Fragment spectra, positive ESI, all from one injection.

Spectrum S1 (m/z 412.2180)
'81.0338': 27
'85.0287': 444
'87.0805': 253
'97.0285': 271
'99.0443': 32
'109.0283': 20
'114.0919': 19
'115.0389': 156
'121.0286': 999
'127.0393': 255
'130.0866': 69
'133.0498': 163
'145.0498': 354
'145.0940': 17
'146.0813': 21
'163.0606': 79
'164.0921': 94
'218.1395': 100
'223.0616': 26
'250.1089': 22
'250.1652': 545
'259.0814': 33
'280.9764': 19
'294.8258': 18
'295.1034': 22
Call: The ion is C17H34NO10+. tR 1.9 min.
Peak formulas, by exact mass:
  m/z 85.0287 C4H5O2+
  m/z 87.0805 C5H11O+
  m/z 97.0285 C5H5O2+
  m/z 115.0389 C5H7O3+
  m/z 121.0286 C7H5O2+
  m/z 127.0393 C6H7O3+
  m/z 133.0498 C5H9O4+
  m/z 145.0498 C6H9O4+
  m/z 163.0606 C6H11O5+
  m/z 164.0921 C6H14NO4+
  m/z 218.1395 C10H20NO4+
  m/z 250.1652 C11H24NO5+

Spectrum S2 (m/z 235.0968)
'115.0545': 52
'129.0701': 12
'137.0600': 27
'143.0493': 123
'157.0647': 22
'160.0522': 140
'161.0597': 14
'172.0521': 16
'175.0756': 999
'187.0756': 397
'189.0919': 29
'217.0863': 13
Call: The ion is C13H15O4+. tR 1.9 min.
Peak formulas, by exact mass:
  m/z 115.0545 C9H7+
  m/z 143.0493 C10H7O+ (loss of C3H8O3)
  m/z 160.0522 C10H8O2+•
  m/z 175.0756 C11H11O2+ (loss of C2H4O2)
  m/z 187.0756 C12H11O2+ (loss of CH4O2)
Chance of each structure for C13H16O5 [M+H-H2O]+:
  COc1cc(C2OCC3C(O)OCC23)ccc1O (in silico) (11%)
  other (89%)

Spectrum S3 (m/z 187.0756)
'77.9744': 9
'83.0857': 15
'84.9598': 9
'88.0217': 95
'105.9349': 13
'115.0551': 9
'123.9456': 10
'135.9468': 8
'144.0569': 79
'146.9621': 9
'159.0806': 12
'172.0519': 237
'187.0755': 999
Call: The ion is C12H11O2+. tR 1.9 min.
Peak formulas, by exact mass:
  m/z 144.0569 C10H8O+•
  m/z 159.0806 C11H11O+ (loss of CO)
  m/z 172.0519 C11H8O2+•
  m/z 187.0755 C12H11O2+ (precursor)

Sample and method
Source: Cucumis melo
Instrument: Q Exactive
This injection: treatment: Bacillus FZB42; material: stem 1
Project: bacterized plants
Tags: Bacterized plants
